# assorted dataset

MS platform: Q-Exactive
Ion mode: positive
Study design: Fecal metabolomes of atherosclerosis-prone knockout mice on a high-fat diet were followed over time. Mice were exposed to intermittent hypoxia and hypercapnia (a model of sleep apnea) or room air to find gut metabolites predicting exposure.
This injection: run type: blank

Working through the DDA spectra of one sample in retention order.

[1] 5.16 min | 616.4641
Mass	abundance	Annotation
57.070	18	C4H9+
59.050	4	C3H7O+
71.086	22	C5H11+
73.065	10	C4H9O+
85.101	22	C6H13+
87.044	13	C4H7O2+
89.060	100	C4H9O2+
90.063	4
91.058	4
117.091	5	C6H13O2+
133.087	49	C6H13O3+
177.113	14	C8H17O4+
229.217	5	C14H29O2+
273.243	3	C16H33O3+
ID: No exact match. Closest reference: Polidocanol, CCCCCCCCCCCCOCCOCCOCCOCCOCCOCCOCCOCCOCCO ([M+NH4]+ 600.4681), shifted by +15.9949 (+O). Likely C30H62O11, observed as [M+NH4]+. Reads as an extra oxygen (hydroxylated or oxidized form). The formula is firmer than the structure.

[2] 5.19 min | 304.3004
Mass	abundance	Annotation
57.070	2
58.066	22	C3H8N+
71.086	2
91.054	60	C7H7+
92.058	5
212.238	28	C14H30N+ (loss of C7H8)
213.241	5
265.120	2
304.300	100	C21H38N+ precursor
ID: Ion formula C21H38N+; adduct and structure open. Likely class: Benzene and substituted derivatives.

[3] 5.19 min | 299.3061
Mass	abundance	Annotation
57.070	7	C4H9+
69.070	7	C5H9+
71.086	5	C5H11+
81.070	6	C6H9+
83.086	8	C6H11+
95.086	7	C7H11+
97.101	8	C7H13+
109.102	5	C8H13+ (loss of C10H26N2O)
230.248	6	C14H32NO+ (loss of C4H7N)
258.243	13
258.280	7	C16H36NO+ (loss of C2H3N)
282.280	100	C18H36NO+ (loss of NH3)
283.283	21
299.306	6	C18H39N2O+ precursor
ID: Likely formula C18H38N2O ([M+H]+, ion C18H39N2O+).
Structure candidates for C18H38N2O [M+H]+, most likely first: CCCCCCCCCCCCCCC(=O)NCCCN (in silico) (5%) | 18-aminooctadecanamide, NCCCCCCCCCCCCCCCCCC(N)=O (5%) | none of these (90%)

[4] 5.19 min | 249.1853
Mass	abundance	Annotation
57.070	19	C4H9+ (loss of C12H16O2)
133.065	7	C9H9O+ (loss of C7H16O)
137.060	11	C8H9O2+ (loss of C8H16)
193.123	70	C12H17O2+ (loss of C4H8)
194.127	10
249.185	100	C16H25O2+ precursor
ID: Likely formula C16H24O2 ([M+H]+, ion C16H25O2+).
Structure candidates for C16H24O2 [M+H]+, most likely first: 3',5'-Bis(tert-butyl)-4'-hydroxyacetophenone, CC(=O)c1cc(C(C)(C)C)c(O)c(C(C)(C)C)c1 (43%) | 1-(3,5-dibutyl-4-hydroxyphenyl)ethanone, CCCCc1cc(C(C)=O)cc(CCCC)c1O (3%) | none of these (54%)

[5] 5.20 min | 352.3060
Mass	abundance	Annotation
57.070	22	C4H9+
71.086	24	C5H11+
81.070	8	C6H9+
83.086	8	C6H11+
85.101	24	C6H13+
89.060	100
95.086	9	C7H11+
107.071	7	C4H11O3+
109.102	8	C8H13+
133.087	37
177.113	9
195.124	33	C8H19O5+ (loss of C10H23N)
335.279	25	C18H39O5+ (loss of NH3)
336.282	7
ID: Likely formula C18H38O5 ([M+NH4]+, ion C18H42NO5+). Likely class: Organooxygen compounds.
Structure candidates for C18H38O5 [M+NH4]+, most likely first: 2-[2-[2-(2-decoxyethoxy)ethoxy]ethoxy]ethanol, CCCCCCCCCCOCCOCCOCCOCCO (37%) | 2-[2-[2-[2-(8-methylnonoxy)ethoxy]ethoxy]ethoxy]ethanol, CC(C)CCCCCCCOCCOCCOCCOCCO (5%) | none of these (58%)

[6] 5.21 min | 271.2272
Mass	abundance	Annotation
57.070	70	C4H9+
69.070	100	C5H9+
71.086	72	C5H11+
81.070	79	C6H9+ (loss of C10H22O3)
83.086	79	C6H11+ (loss of C10H20O3)
85.065	59	C5H9O+ (loss of C11H22O2)
95.086	96	C7H11+ (loss of C9H20O3)
97.101	82	C7H13+ (loss of C9H18O3)
99.081	61	C6H11O+ (loss of C10H20O2)
109.102	86	C8H13+ (loss of C8H18O3)
111.117	47	C8H15+ (loss of C8H16O3)
121.102	44	C9H13+ (loss of C7H18O3)
123.117	56	C9H15+ (loss of C7H16O3)
271.227	90	C16H31O3+ precursor
ID: Ion formula C16H31O3+; adduct and structure open.

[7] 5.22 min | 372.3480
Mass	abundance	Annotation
57.070	43	C4H9+
67.055	28	C5H7+
69.070	79	C5H9+
71.086	31	C5H11+
81.070	70	C6H9+
83.086	92	C6H11+
95.086	90	C7H11+
97.101	100	C7H13+
109.102	94	C8H13+
111.117	50	C8H15+
121.102	30	C9H13+
123.117	41	C9H15+
151.149	27	C11H19+
319.300	31	C22H39O+ (loss of 2 H2O + NH3)
ID: Ion formula C22H46NO3+; adduct and structure open.

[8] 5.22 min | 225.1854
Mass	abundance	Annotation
57.070	11	C4H9+ (loss of C10H16O2)
69.070	18	C5H9+ (loss of C9H16O2)
81.070	10	C6H9+ (loss of C8H16O2)
85.029	19	C4H5O2+ (loss of C10H20)
95.086	11	C7H11+ (loss of C7H14O2)
97.065	14	C6H9O+ (loss of C8H16O)
99.044	54	C5H7O2+ (loss of C9H18)
114.957	19
115.965	12
127.076	20	C7H11O2+ (loss of C7H14)
132.967	10
161.970	27
184.986	11
225.185	100	C14H25O2+ precursor
ID: Ion formula C14H25O2+; adduct and structure open.

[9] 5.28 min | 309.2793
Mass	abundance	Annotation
57.070	49	C4H9+
60.045	21
69.070	51	C5H9+
71.086	28	C5H11+
81.070	39	C6H9+
83.086	49	C6H11+
95.086	59	C7H11+
97.101	37	C7H13+
109.102	100	C8H13+
111.117	22	C8H15+ (loss of C12H22O2)
121.102	22	C9H13+ (loss of C11H24O2)
123.117	30	C9H15+ (loss of C11H22O2)
149.133	22	C11H17+ (loss of C9H20O2)
268.300	25
ID: Ion formula C20H37O2+; adduct and structure open. Likely class: Fatty Acyls.

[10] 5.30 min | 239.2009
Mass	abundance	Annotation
57.070	23	C4H9+ (loss of C11H18O2)
59.050	20	C3H7O+ (loss of C12H20O)
69.070	31	C5H9+ (loss of C10H18O2)
81.070	17	C6H9+ (loss of C9H18O2)
83.086	37	C6H11+ (loss of C9H16O2)
85.029	25	C4H5O2+ (loss of C11H22)
95.086	22	C7H11+ (loss of C8H16O2)
97.065	44	C6H9O+ (loss of C9H18O)
109.102	15	C8H13+ (loss of C7H14O2)
111.081	18	C7H11O+ (loss of C8H16O)
139.112	16	C9H15O+ (loss of C6H12O)
181.159	20	C12H21O+ (loss of C3H6O)
221.191	15	C15H25O+ (loss of H2O)
239.201	100	C15H27O2+ precursor
ID: Ion formula C15H27O2+; adduct and structure open.

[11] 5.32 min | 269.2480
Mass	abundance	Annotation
69.070	74	C5H9+
81.070	25	C6H9+ (loss of C11H24O2)
83.086	39	C6H11+ (loss of C11H22O2)
95.086	45	C7H11+ (loss of C10H22O2)
97.101	26	C7H13+ (loss of C10H20O2)
109.102	100	C8H13+ (loss of C9H20O2)
111.117	27	C8H15+ (loss of C9H18O2)
123.117	73	C9H15+ (loss of C8H18O2)
127.112	27	C8H15O+ (loss of C9H18O)
135.117	21	C10H15+ (loss of C7H18O2)
137.133	40	C10H17+ (loss of C7H16O2)
149.133	26
163.148	23
191.180	24	C14H23+ (loss of C3H10O2)
ID: Likely formula C17H32O2 ([M+H]+, ion C17H33O2+).
Structure candidates for C17H32O2 [M+H]+, most likely first: CC(O)CC1C(C)(O)CCC2C(C)(C)CCCC21C (16%) | none of these (84%)

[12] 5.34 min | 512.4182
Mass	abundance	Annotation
57.070	14	C4H9+
71.086	14	C5H11+
85.101	11	C6H13+
87.044	6	C4H7O2+
89.060	100	C4H9O2+
90.063	5
103.039	5
109.102	4
133.087	68	C6H13O3+
134.090	6
177.113	19	C8H17O4+
283.176	4	C12H27O7+
327.202	33	C14H31O8+ (loss of C12H27N)
328.205	7
ID: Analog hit: Polidocanol | CCCCCCCCCCCCOCCOCCOCCOCCOCCOCCOCCOCCOCCO | [M+NH4]+ | delta -88.0524 | -C4H8O2. That gives C26H54O8 ([M+NH4]+). The scaffold is a hypothesis.

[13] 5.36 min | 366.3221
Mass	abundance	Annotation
57.070	36	C4H9+
71.086	27	C5H11+
85.065	5	C5H9O+
85.101	20	C6H13+
89.060	100
90.063	5
107.071	8	C4H11O3+
133.087	42
149.024	6
151.097	7	C6H15O4+
177.113	9
195.124	44	C8H19O5+ (loss of C11H25N)
349.295	22	C19H41O5+ (loss of NH3)
350.299	6
ID: Likely formula C19H40O5 ([M+NH4]+, ion C19H44NO5+). Likely class: Organooxygen compounds.
Structure candidates for C19H40O5 [M+NH4]+, most likely first: 2-[2-[2-(2-undecoxyethoxy)ethoxy]ethoxy]ethanol, CCCCCCCCCCCOCCOCCOCCOCCO (50%) | 2-[2-[2-[2-(9-methyldecoxy)ethoxy]ethoxy]ethoxy]ethanol, CC(C)CCCCCCCCOCCOCCOCCOCCO (4%) | none of these (46%)

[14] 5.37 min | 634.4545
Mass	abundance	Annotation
57.070	14	C4H9+ from *CCCC
71.086	34	C5H11+ from *CCCCC
85.101	21	C6H13+ from *CCCCCC
87.044	17	C4H7O2+
89.060	100	C4H9O2+ from *CCOCCO
121.065	18	C8H9O+
131.071	6	C6H11O3+
133.087	59	C6H13O3+ from *CCOCCOCCO
147.081	9	C10H11O+
149.097	5	C10H13O+
165.092	10	C10H13O2+
177.113	15	C8H17O4+ from *CCOCCOCCOCCO
247.206	15	C17H27O+ from *CCOc1ccc(CCCCCCCCC)cc1
291.232	21	C19H31O2+ from *CCOCCOc1ccc(CCCCCCCCC)cc1
ID: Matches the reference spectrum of Nonoxynol-9. Formula C33H60O10, ion [M+NH4]+, structure c1(OCCOCCOCCOCCOCCOCCOCCOCCOCCO)ccc(CCCCCCCCC)cc1. Class: Benzenoids / Phenol ethers.

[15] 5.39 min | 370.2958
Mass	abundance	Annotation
57.070	38	C4H9+
71.086	74	C5H11+
81.070	23	C6H9+
85.101	45	C6H13+
89.060	45
93.070	13	C7H9+
95.086	26	C7H11+
109.102	19	C8H13+
121.065	87	C8H9O+
133.087	24
165.092	63	C10H13O2+
227.128	100	C12H19O4+ (loss of C9H21N)
228.132	16
335.295	18
ID: Likely formula C21H36O4 ([M+NH4]+, ion C21H40NO4+). Likely class: Phenol ethers.
Structure candidates for C21H36O4 [M+NH4]+, most likely first: CCCCCCC(C)(C)c1ccc(OCCOCCOCCO)cc1 (30%) | none of these (70%)

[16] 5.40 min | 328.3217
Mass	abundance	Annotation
57.070	38	C4H9+
69.070	50	C5H9+
71.086	29	C5H11+
81.070	36	C6H9+
83.086	57	C6H11+
95.016	42
95.086	41	C7H11+
97.101	50	C7H13+
109.102	28	C8H13+
171.014	97
239.113	34
293.284	28	C20H37O+ (loss of H2O + NH3)
310.311	100	C20H40NO+ (loss of H2O)
311.314	27
ID: Ion formula C20H42NO2+; adduct and structure open.

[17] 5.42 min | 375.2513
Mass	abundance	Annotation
57.070	14	C4H9+
67.055	3	C5H7+
69.070	7	C5H9+
71.086	6	C5H11+
81.070	5	C6H9+
83.086	5	C6H11+
95.086	8	C7H11+
97.101	5	C7H13+
109.102	8	C8H13+
113.097	14	C7H13O+
121.102	3	C9H13+
123.117	4	C9H15+
149.024	6
375.252	100	C21H36NaO4+ precursor
ID: Likely formula C21H36O4 ([M+Na]+, ion C21H36NaO4+). This ion alone may not settle the call.

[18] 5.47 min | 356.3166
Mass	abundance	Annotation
69.070	40	C5H9+
81.070	32	C6H9+
83.086	37	C6H11+
95.086	61	C7H11+
97.101	31	C7H13+
109.102	88	C8H13+
121.102	24	C9H13+
123.117	47	C9H15+
149.133	24	C11H17+
151.149	50	C11H19+
315.230	31
321.279	100	C21H37O2+ (loss of H2O + NH3)
322.283	28
339.290	39	C21H39O3+ (loss of NH3)
ID: Likely formula C21H38O3 ([M+NH4]+, ion C21H42NO3+).

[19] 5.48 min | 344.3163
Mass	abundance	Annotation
57.070	6	C4H9+
69.070	5	C5H9+
70.066	8
77.006	5
81.070	8	C6H9+
88.076	47	C4H10NO+
95.016	17
95.086	10	C7H11+
97.101	5	C7H13+
106.087	100	C4H12NO2+
109.102	6	C8H13+
118.032	6
283.264	11	C18H35O2+ (loss of C2H7NO)
344.316	10	C20H42NO3+ precursor
ID: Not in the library, but it fragments like Palmitoylethanolamide (CCCCCCCCCCCCCCCC(=O)NCCO) offset by +44.0262 = +C2H4O. Likely C20H41NO3, observed as [M+H]+. Treat the relationship as a lead only.

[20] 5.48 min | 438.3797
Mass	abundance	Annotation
57.070	53	C4H9+
69.070	6	C5H9+
71.086	54	C5H11+
85.101	38	C6H13+
89.060	100
97.101	6	C7H13+
103.039	8	C4H7O3+
133.087	59
149.024	12
151.097	6	C6H15O4+
177.113	11
239.149	31	C10H23O6+ (loss of C13H29N)
421.353	17	C23H49O6+ (loss of NH3)
422.357	6
ID: Likely formula C23H48O6 ([M+NH4]+, ion C23H52NO6+).
Structure candidates for C23H48O6 [M+NH4]+, most likely first: 2-[2-[2-[2-(2-tridecoxyethoxy)ethoxy]ethoxy]ethoxy]ethanol, CCCCCCCCCCCCCOCCOCCOCCOCCOCCO (30%) | none of these (70%)

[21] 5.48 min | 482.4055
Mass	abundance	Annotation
57.070	38	C4H9+
69.070	5	C5H9+
71.086	42	C5H11+
83.086	4	C6H11+
85.101	30	C6H13+
87.044	4	C4H7O2+
89.060	100
90.063	4
99.117	5	C7H15+
133.086	57
134.090	4
177.113	18
283.175	23	C12H27O7+ (loss of C13H29N)
465.379	10	C25H53O7+ (loss of NH3)
ID: Likely formula C25H52O7 ([M+NH4]+, ion C25H56NO7+). Likely class: Organooxygen compounds.
Structure candidates for C25H52O7 [M+NH4]+, most likely first: CCCCCCCCCCCCCOCCOCCOCCOCCOCCOCCO (30%) | CC(C)CCCCCCCCCCOCCOCCOCCOCCOCCOCCO (11%) | none of these (59%)

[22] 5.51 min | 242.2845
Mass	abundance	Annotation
57.070	30	C4H9+ (loss of C12H27N)
58.074	2
69.070	2	C5H9+ (loss of C11H27N)
71.086	24	C5H11+ (loss of C11H25N)
72.089	1
83.086	1
85.101	15	C6H13+ (loss of C10H23N)
86.105	1
95.086	1
97.101	1
226.181	2
242.285	100	C16H36N+ precursor
ID: Ion formula C16H36N+; adduct and structure open.

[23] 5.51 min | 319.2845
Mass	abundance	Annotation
57.070	45	C4H9+
69.070	4
71.086	35	C5H11+
85.101	21	C6H13+
87.044	7
89.060	100
90.063	6
95.086	5
97.005	33
107.071	6	C4H11O3+
130.087	5
131.071	4
133.087	19
151.097	32	C6H15O4+ (loss of C12H24)
ID: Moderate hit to Triethylene Glycol Monododecyl Ether, CCCCCCCCCCCCOCCOCCOCCO; C18H38O4 as [M+H]+. The formula is firmer than the structure. Branching and double-bond position are not determined by this spectrum.

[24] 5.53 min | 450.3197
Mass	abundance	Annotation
57.070	24	C4H9+
69.070	9	C5H9+
71.086	31	C5H11+
85.101	22	C6H13+
89.060	27
95.086	8	C7H11+
103.039	10	C4H7O3+
109.102	8	C8H13+
133.087	19
149.024	25	C8H5O3+
239.149	8
360.324	44	C22H43NNaO+ (loss of C2H2O4)
361.328	12
450.320	100	C24H45NNaO5+ precursor
ID: Ion formula C24H45NNaO5+; adduct and structure open. This ion alone may not settle the call.

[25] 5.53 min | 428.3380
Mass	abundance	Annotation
57.070	50	C4H9+
69.070	63	C5H9+
71.086	37	C5H11+
81.070	80	C6H9+
83.086	72	C6H11+
91.058	38
95.086	100	C7H11+
97.101	72	C7H13+
109.102	74	C8H13+
111.117	33	C8H15+
121.102	38	C9H13+
123.117	49	C9H15+
319.300	63	C22H39O+ (loss of C2H7NO4)
336.327	46	C22H42NO+ (loss of C2H4O4)
ID: Ion formula C24H46NO5+; adduct and structure open.

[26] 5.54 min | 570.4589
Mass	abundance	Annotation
57.070	18	C4H9+
71.086	18	C5H11+
73.065	3	C4H9O+
85.101	12	C6H13+
87.044	6	C4H7O2+
89.060	100	C4H9O2+
90.063	4
130.087	4
133.087	62	C6H13O3+
134.090	4
177.113	16	C8H17O4+
371.228	12
ID: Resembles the [M+NH4]+ spectrum of Polidocanol (CCCCCCCCCCCCOCCOCCOCCOCCOCCOCCOCCOCCOCCO, m/z 600.4681); the precursor differs by -CH2O. Ion C29H64NO9+, neutral C29H60O9. The link is tentative.

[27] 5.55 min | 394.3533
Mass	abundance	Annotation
57.070	45	C4H9+
71.086	41	C5H11+
85.065	14	C5H9O+
85.101	27	C6H13+
89.060	100
107.071	8	C4H11O3+
133.086	47
149.024	24
151.097	8	C6H15O4+
177.113	8
195.124	75	C8H19O5+ (loss of C13H29N)
196.127	8
251.047	7
377.327	11	C21H45O5+ (loss of NH3)
ID: Likely formula C21H44O5 ([M+NH4]+, ion C21H48NO5+). Likely class: Organooxygen compounds.
Structure candidates for C21H44O5 [M+NH4]+, most likely first: 2-[2-[2-(2-tridecoxyethoxy)ethoxy]ethoxy]ethanol, CCCCCCCCCCCCCOCCOCCOCCOCCO (30%) | 2-[2-[2-[2-(11-methyldodecoxy)ethoxy]ethoxy]ethoxy]ethanol, CC(C)CCCCCCCCCCOCCOCCOCCOCCO (5%) | none of these (65%)

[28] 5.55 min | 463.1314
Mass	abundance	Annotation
73.047	11
91.057	28	C4H11S+
101.071	14	C4H9N2O+
155.107	23	C9H15O2+
167.056	30
223.064	82
224.064	14
225.043	68
227.023	11
285.010	14
299.062	100
300.062	23
355.070	16
447.237	28
ID: Ion formula C23H22F3N2O3S+; adduct and structure open.

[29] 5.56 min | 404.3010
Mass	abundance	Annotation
57.070	48	C4H9+
69.070	61	C5H9+
71.086	62	C5H11+
109.102	69	C8H13+
111.044	54	C6H7O2+
113.096	54	C7H13O+
127.112	87	C8H15O+
128.116	45
129.055	100	C6H9O3+
147.066	93	C6H11O4+
245.227	76	C18H29+ (loss of C3H13NO6)
251.047	46
263.237	93	C18H31O+ (loss of C3H11NO5)
295.264	45	C19H35O2+ (loss of C2H7NO4)
ID: Likely formula C21H38O6 ([M+NH4]+, ion C21H42NO6+).

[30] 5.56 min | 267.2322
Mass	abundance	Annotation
69.070	31	C5H9+ (loss of C12H22O2)
81.070	30	C6H9+ (loss of C11H22O2)
83.086	37	C6H11+ (loss of C11H20O2)
85.029	30	C4H5O2+ (loss of C13H26)
95.086	38	C7H11+ (loss of C10H20O2)
97.065	36	C6H9O+ (loss of C11H22O)
97.101	20	C7H13+ (loss of C10H18O2)
99.044	39	C5H7O2+ (loss of C12H24)
101.096	37	C6H13O+ (loss of C11H18O)
109.102	25	C8H13+ (loss of C9H18O2)
127.076	44	C7H11O2+ (loss of C10H20)
155.107	27	C9H15O2+ (loss of C8H16)
167.143	40	C11H19O+ (loss of C6H12O)
267.232	100	C17H31O2+ precursor
ID: Ion formula C17H31O2+; adduct and structure open.

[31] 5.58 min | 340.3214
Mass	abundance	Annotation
57.070	91	C4H9+
67.055	37	C5H7+
69.070	88	C5H9+
71.086	76	C5H11+
81.070	77	C6H9+
83.086	95	C6H11+
95.086	78	C7H11+
97.101	100	C7H13+
109.102	58	C8H13+
111.117	61	C8H15+
123.117	43	C9H15+
272.295	38	C17H38NO+ (loss of C4H4O)
300.290	96	C18H38NO2+ (loss of C3H4)
340.321	30	C21H42NO2+ precursor
ID: Ion formula C21H42NO2+; adduct and structure open.

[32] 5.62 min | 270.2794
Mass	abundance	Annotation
57.070	14	C4H9+
60.045	5	C2H6NO+
69.070	3	C5H9+
71.086	16	C5H11+ (loss of C12H25NO)
81.070	2	C6H9+ (loss of C11H27NO)
83.086	2	C6H11+ (loss of C11H25NO)
95.086	3	C7H11+ (loss of C10H25NO)
97.101	2	C7H13+ (loss of C10H23NO)
109.102	3	C8H13+ (loss of C9H23NO)
158.154	27	C9H20NO+ (loss of C8H16)
159.158	2
200.202	2	C12H26NO+ (loss of C5H10)
254.248	6	C16H32NO+ (loss of CH4)
270.280	100	C17H36NO+ precursor
ID: Likely formula C17H35NO ([M+H]+, ion C17H36NO+).
Structure candidates for C17H35NO [M+H]+, most likely first: N-(2-ethylhexyl)-3,5,5-trimethylhexanamide, CCCCC(CC)CNC(=O)CC(C)CC(C)(C)C (13%) | CCCCCCCCNC(=O)CC(C)CC(C)(C)C (in silico) (3%) | none of these (84%)

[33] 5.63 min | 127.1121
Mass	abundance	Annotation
57.034	100	C3H5O+ (loss of C5H10)
59.061	19
69.034	7	C4H5O+ (loss of C4H10)
81.045	9
85.040	22
85.076	8
86.035	7
86.060	7
87.055	5
87.092	4
88.076	11
109.076	4
110.060	4
127.112	20	C8H15O+ precursor
ID: Likely formula C8H14O ([M+H]+, ion C8H15O+).
Structure candidates for C8H14O [M+H]+, most likely first: octenal, CCCCCC=CC=O (23%) | 5-methylhept-4-en-3-one, CCC(=O)C=C(C)CC (7%) | none of these (70%)
